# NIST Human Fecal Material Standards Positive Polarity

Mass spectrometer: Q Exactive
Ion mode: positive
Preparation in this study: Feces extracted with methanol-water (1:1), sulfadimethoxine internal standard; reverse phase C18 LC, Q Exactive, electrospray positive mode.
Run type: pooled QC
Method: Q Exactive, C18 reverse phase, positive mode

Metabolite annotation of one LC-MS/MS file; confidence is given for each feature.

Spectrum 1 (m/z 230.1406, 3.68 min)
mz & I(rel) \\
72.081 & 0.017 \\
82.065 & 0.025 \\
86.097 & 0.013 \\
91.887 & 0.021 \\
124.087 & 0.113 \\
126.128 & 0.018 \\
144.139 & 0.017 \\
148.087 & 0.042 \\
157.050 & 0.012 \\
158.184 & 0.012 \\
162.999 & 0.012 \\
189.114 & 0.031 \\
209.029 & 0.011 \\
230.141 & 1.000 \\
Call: Fragment formulas: 148.087 C8H10N3+, 124.087 C6H10N3+. Ion formula C12H16N5+; adduct and structure open. (p = 0.99)

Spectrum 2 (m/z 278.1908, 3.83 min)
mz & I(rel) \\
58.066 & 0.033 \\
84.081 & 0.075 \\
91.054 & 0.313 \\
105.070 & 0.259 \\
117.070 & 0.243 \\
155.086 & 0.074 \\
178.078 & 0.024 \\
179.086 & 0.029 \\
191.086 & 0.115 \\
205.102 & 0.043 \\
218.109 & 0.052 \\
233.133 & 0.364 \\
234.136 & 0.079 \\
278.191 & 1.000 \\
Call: Losses: C2H7N (dimethylamine or ethylamine) to 233.133. Characteristic ions: 91.054 benzyl/tropylium. Neutral formula C20H23N ([M+H]+); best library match Amitriptyline, SMILES CN(C)CCC=C1c2ccccc2CCc2ccccc21.

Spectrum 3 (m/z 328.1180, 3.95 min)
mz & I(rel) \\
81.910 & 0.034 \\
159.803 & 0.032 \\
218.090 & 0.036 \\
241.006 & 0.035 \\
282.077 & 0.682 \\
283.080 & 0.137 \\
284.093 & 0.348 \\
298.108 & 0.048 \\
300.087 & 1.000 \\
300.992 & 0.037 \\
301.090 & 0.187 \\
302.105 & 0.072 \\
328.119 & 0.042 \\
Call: Main product ions: 300.087 C16H14NO5+, 298.108 C17H16NO4+, 284.093 C16H14NO4+, 282.077 C16H12NO4+. C18H18NO5+; most likely C18H17NO5 as [M+H]+. No structure assigned. (p = 0.90)

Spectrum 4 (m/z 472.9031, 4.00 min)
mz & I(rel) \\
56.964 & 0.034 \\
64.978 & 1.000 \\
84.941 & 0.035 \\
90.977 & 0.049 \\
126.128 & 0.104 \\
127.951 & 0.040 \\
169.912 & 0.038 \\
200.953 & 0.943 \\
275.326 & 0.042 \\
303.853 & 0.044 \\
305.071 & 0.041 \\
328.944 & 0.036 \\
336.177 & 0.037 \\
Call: No confident match or formula.

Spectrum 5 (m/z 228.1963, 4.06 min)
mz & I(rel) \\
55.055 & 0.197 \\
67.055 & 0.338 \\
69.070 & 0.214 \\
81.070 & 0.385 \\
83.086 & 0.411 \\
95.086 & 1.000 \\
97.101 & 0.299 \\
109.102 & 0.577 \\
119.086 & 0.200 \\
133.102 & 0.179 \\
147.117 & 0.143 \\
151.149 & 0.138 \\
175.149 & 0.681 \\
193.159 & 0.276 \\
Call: Fragment formulas: 175.149 C13H19+, 95.086 C7H11+. Ion formula C13H26NO2+; adduct and structure open. (p = 1.00)

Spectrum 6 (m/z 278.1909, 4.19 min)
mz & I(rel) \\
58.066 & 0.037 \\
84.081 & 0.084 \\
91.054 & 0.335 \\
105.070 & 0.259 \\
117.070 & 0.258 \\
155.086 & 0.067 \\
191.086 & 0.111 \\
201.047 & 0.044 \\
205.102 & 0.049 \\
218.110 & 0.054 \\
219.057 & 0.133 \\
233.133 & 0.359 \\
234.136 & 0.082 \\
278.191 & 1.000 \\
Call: Fragments: 233.133 C18H17+, 191.086 C15H11+, 117.070 C9H9+, 105.070 C8H9+, 91.054 C7H7+, 84.081 C5H10N+. Ion formula C20H24N+; adduct and structure open. (p = 1.00)

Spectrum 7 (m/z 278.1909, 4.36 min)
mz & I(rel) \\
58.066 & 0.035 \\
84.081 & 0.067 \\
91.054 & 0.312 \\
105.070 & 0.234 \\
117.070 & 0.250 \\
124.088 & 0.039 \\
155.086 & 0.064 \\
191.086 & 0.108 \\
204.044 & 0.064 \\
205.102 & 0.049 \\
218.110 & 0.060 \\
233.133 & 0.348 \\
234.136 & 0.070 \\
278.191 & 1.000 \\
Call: Assigned ions: 233.133 C18H17+, 191.086 C15H11+, 117.070 C9H9+, 105.070 C8H9+, 91.054 C7H7+, 84.081 C5H10N+. Ion formula C20H24N+; adduct and structure open. Class: Dibenzocycloheptenes. (p = 1.00)

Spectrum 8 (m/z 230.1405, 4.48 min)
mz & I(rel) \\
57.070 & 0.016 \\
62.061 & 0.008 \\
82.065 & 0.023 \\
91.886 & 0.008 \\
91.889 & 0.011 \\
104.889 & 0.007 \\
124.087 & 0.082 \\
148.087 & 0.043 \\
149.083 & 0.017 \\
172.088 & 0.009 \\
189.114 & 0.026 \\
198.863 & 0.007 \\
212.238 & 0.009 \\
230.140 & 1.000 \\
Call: Assigned ions: 189.114 C10H13N4+, 148.087 C8H10N3+, 124.087 C6H10N3+. Ion formula C12H16N5+; adduct and structure open. (p = 0.99)

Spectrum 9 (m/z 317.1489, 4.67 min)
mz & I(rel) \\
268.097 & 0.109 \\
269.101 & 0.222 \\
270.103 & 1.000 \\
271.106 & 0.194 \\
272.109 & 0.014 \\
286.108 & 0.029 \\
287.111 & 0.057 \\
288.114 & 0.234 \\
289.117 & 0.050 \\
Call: Unassigned.

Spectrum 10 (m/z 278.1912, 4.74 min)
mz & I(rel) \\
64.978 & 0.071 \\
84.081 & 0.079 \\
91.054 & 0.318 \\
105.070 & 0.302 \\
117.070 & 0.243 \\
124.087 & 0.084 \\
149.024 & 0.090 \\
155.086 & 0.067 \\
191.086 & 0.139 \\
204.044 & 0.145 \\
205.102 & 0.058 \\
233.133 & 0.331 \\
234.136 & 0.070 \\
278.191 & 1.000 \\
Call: Main product ions: 233.133 C18H17+, 105.070 C8H9+, 91.054 C7H7+. Ion formula C20H24N+; adduct and structure open. Class: Dibenzocycloheptenes. (p = 1.00)

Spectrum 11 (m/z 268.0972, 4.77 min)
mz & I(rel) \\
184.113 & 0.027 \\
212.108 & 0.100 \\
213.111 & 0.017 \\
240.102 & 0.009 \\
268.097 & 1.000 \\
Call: Peaks explained: 240.102 C15H14NO2+, 212.108 C14H14NO+, 184.113 C13H14N+. Ion formula C16H14NO3+; adduct and structure open. (p = 0.99).
Possible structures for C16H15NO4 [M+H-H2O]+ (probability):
  Coumarin 343, O=C(O)c1cc2cc3c4c(c2oc1=O)CCCN4CCC3: 0.30
  not listed: 0.70

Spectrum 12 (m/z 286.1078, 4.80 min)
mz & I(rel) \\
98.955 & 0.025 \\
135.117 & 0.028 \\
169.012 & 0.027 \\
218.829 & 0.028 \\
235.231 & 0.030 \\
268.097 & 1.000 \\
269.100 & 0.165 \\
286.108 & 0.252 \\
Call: C16H16NO4+; most likely C16H15NO4 as [M+H]+. No structure assigned. (p = 0.96).
Possible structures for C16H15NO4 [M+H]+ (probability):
  Coumarin 343, O=C(O)c1cc2cc3c4c(c2oc1=O)CCCN4CCC3: 0.49
  not listed: 0.51

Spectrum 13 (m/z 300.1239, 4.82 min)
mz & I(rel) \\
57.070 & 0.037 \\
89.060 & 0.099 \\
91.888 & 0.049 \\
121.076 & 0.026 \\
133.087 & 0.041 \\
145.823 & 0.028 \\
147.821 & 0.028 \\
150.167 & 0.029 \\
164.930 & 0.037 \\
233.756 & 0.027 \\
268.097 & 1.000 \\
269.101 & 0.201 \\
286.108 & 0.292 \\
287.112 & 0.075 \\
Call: Assigned ions: 286.108 C16H16NO4+, 268.097 C16H14NO3+. C17H18NO4+; most likely C17H17NO4 as [M+H]+. No structure assigned. (p = 0.94).
Possible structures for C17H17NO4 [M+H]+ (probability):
  COC(=O)c1cc2cc3c4c(c2oc1=O)CCCN4CCC3 (in silico): 0.20
  not listed: 0.80

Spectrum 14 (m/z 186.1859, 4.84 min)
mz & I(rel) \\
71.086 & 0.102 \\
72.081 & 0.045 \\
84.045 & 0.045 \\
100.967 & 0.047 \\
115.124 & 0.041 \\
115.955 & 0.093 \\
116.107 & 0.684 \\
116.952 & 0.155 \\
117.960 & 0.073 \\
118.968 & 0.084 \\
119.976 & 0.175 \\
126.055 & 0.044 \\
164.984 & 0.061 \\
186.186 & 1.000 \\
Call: Main product ions: 116.107 C6H14NO+, 72.081 C4H10N+, 71.086 C5H11+. C11H24NO+; most likely C11H23NO as [M+H]+. No structure assigned. (p = 0.93)

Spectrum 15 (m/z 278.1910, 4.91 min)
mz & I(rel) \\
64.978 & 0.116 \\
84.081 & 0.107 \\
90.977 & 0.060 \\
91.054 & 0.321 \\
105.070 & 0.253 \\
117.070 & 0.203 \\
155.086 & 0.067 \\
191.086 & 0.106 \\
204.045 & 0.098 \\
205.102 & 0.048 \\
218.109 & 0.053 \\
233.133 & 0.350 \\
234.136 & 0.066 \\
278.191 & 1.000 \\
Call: Fragment formulas: 233.133 C18H17+, 105.070 C8H9+, 91.054 C7H7+. Ion formula C20H24N+; adduct and structure open. (p = 1.00)

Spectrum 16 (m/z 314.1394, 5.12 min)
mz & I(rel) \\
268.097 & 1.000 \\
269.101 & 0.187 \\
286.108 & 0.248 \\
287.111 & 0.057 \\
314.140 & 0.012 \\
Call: Fragment formulas: 286.108 C16H16NO4+, 268.097 C16H14NO3+. Best structure, with high confidence: Coumarin 314, CCOC(=O)c1cc2cc3c4c(c2oc1=O)CCCN4CCC3 (C18H19NO4, [M+H]+). (p = 0.94).
Possible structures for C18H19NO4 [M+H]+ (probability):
  Coumarin 314, CCOC(=O)c1cc2cc3c4c(c2oc1=O)CCCN4CCC3: 0.94
  not listed: 0.06

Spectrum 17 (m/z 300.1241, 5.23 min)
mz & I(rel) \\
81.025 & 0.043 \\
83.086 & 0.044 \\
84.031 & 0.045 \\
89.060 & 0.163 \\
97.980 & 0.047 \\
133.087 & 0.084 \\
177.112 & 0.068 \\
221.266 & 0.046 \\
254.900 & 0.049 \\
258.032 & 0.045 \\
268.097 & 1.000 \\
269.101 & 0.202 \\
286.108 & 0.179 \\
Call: Main product ions: 286.108 C16H16NO4+, 268.097 C16H14NO3+, 83.086 C6H11+. C17H18NO4+; most likely C17H17NO4 as [M+H]+. No structure assigned. (p = 0.94).
Possible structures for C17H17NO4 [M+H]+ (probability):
  COC(=O)c1cc2cc3c4c(c2oc1=O)CCCN4CCC3 (in silico): 0.20
  not listed: 0.80

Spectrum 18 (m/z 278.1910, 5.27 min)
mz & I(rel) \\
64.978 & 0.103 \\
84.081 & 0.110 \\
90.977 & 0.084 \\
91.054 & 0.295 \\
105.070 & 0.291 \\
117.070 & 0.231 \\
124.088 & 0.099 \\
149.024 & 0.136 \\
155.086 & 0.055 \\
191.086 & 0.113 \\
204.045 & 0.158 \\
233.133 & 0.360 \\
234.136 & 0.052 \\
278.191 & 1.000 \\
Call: Fragment formulas: 233.133 C18H17+, 105.070 C8H9+, 91.054 C7H7+. Ion formula C20H24N+; adduct and structure open. Class: Dibenzocycloheptenes. (p = 1.00)

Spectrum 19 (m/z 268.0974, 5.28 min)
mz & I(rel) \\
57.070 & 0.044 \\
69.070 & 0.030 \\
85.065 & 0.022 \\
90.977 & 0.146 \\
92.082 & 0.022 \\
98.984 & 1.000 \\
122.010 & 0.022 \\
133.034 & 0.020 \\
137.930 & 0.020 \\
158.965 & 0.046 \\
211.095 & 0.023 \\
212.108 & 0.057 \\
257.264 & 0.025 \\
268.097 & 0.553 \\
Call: Unknown.

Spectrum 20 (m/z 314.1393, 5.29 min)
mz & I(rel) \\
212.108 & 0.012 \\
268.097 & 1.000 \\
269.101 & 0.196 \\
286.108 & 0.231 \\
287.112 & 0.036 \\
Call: Assigned ions: 286.108 C16H16NO4+, 268.097 C16H14NO3+. Best structure, with high confidence: Coumarin 314, CCOC(=O)c1cc2cc3c4c(c2oc1=O)CCCN4CCC3 (C18H19NO4, [M+H]+). Class: Coumarins and derivatives. (p = 0.94).
Possible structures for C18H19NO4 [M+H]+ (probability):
  Coumarin 314, CCOC(=O)c1cc2cc3c4c(c2oc1=O)CCCN4CCC3: 0.94
  not listed: 0.06

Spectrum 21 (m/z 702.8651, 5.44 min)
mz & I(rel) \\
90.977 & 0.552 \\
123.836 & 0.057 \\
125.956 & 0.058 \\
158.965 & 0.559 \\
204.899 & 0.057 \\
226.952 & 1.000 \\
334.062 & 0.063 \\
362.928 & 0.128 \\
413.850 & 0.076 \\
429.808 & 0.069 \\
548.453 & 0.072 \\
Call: No confident match or formula.

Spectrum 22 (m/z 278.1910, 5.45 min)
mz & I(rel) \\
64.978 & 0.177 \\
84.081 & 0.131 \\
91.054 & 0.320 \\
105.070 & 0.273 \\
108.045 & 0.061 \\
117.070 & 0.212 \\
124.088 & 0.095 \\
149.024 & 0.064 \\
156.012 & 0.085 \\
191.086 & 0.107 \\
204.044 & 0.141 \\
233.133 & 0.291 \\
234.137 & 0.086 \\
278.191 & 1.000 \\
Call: Ion formula C20H24N+; adduct and structure open. Class: Dibenzocycloheptenes. (p = 1.00)

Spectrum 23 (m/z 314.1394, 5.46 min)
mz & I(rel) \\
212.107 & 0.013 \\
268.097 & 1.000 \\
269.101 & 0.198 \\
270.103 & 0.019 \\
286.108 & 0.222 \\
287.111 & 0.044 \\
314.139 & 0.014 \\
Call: Assigned ions: 286.108 C16H16NO4+, 268.097 C16H14NO3+. Best structure, with high confidence: Coumarin 314, CCOC(=O)c1cc2cc3c4c(c2oc1=O)CCCN4CCC3 (C18H19NO4, [M+H]+). (p = 0.94).
Possible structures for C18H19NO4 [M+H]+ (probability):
  Coumarin 314, CCOC(=O)c1cc2cc3c4c(c2oc1=O)CCCN4CCC3: 0.94
  not listed: 0.06

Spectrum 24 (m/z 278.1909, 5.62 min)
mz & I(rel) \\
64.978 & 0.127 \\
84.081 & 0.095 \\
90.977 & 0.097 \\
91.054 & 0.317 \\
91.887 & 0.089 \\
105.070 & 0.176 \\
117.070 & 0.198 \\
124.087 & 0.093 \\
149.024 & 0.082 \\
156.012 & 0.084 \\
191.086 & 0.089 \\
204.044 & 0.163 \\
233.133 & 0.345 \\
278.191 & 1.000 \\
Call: Peaks explained: 233.133 C18H17+, 91.054 C7H7+. Ion formula C20H24N+; adduct and structure open. (p = 1.00)

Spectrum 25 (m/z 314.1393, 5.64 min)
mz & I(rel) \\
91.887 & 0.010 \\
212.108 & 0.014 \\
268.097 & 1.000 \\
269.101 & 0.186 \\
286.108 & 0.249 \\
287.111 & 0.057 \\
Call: Peaks explained: 286.108 C16H16NO4+, 268.097 C16H14NO3+. Best structure, with high confidence: Coumarin 314, CCOC(=O)c1cc2cc3c4c(c2oc1=O)CCCN4CCC3 (C18H19NO4, [M+H]+). Class: Coumarins and derivatives. (p = 0.94).
Possible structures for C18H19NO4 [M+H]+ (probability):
  Coumarin 314, CCOC(=O)c1cc2cc3c4c(c2oc1=O)CCCN4CCC3: 0.94
  not listed: 0.06

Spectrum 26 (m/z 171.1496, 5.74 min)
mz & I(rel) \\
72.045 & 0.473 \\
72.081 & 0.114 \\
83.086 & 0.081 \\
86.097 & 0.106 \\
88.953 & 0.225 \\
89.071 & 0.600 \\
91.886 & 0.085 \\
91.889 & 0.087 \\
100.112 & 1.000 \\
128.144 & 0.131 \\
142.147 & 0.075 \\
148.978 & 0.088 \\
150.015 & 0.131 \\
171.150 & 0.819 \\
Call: Peaks explained: 100.112 C6H14N+, 89.071 C3H9N2O+. C9H19N2O+; most likely C9H18N2O as [M+H]+. No structure assigned. (p = 0.91).
Possible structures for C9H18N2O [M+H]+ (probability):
  3-amino-N-cyclohexylpropanamide, NCCC(=O)NC1CCCCC1: 0.04
  1-Cyclohexyl-3-ethylurea, CCNC(=O)NC1CCCCC1: 0.04
  2-amino-N-cyclohexylpropanamide, CC(N)C(=O)NC1CCCCC1: 0.03
  not listed: 0.89

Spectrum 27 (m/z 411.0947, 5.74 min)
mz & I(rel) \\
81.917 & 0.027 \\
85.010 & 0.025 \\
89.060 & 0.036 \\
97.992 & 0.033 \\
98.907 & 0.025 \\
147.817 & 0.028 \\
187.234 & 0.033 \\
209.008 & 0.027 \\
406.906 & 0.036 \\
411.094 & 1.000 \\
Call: No confident match or formula.

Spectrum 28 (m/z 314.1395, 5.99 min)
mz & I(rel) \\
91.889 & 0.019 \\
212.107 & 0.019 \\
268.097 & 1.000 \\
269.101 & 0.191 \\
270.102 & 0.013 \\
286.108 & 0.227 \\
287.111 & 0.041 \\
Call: Best structure, with high confidence: Coumarin 314, CCOC(=O)c1cc2cc3c4c(c2oc1=O)CCCN4CCC3 (C18H19NO4, [M+H]+). Class: Coumarins and derivatives. (p = 0.93).
Possible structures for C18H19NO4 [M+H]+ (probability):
  Coumarin 314, CCOC(=O)c1cc2cc3c4c(c2oc1=O)CCCN4CCC3: 0.93
  not listed: 0.07

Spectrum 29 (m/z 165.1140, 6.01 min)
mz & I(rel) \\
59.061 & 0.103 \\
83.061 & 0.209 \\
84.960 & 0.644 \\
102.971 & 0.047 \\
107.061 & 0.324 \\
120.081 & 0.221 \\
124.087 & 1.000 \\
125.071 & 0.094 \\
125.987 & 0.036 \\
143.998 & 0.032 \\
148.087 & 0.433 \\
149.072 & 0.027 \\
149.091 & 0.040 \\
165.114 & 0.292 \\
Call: Assigned ions: 148.087 C8H10N3+, 124.087 C6H10N3+, 107.061 C6H7N2+, 83.061 C4H7N2+, 59.061 C2H7N2+. Ion formula C8H13N4+; adduct and structure open. (p = 1.00)

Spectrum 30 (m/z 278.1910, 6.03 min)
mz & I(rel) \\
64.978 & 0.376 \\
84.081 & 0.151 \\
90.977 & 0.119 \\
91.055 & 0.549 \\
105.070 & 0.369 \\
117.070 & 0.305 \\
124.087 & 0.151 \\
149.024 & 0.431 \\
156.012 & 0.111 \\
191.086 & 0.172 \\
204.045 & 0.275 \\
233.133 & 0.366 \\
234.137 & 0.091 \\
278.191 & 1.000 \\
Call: Assigned ions: 233.133 C18H17+, 105.070 C8H9+, 91.055 C7H7+. Ion formula C20H24N+; adduct and structure open. (p = 1.00)

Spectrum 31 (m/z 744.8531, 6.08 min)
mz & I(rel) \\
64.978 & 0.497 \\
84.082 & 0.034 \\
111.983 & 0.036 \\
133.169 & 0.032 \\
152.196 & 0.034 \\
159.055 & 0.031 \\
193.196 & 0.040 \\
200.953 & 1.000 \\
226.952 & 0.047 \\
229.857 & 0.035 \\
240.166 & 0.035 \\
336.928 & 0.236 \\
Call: Not annotated.

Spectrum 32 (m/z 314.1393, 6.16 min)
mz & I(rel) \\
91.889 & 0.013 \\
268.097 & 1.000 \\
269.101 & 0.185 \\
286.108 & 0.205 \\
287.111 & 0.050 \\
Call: Main product ions: 286.108 C16H16NO4+, 268.097 C16H14NO3+. [M+H]+ of C18H19NO4: Coumarin 314, CCOC(=O)c1cc2cc3c4c(c2oc1=O)CCCN4CCC3, or an isomer much like it. Class: Coumarins and derivatives. (p = 0.95).
Possible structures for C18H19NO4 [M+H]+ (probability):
  Coumarin 314, CCOC(=O)c1cc2cc3c4c(c2oc1=O)CCCN4CCC3: 0.48
  not listed: 0.52

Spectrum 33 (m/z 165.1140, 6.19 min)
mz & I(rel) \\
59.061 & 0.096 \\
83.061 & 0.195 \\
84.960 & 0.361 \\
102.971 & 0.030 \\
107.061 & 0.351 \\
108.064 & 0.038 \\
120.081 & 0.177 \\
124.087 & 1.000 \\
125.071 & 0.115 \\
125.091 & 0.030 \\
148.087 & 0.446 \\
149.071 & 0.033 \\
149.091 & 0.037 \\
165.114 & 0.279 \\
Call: Fragments: 148.087 C8H10N3+, 124.087 C6H10N3+. Ion formula C8H13N4+; adduct and structure open. (p = 1.00)
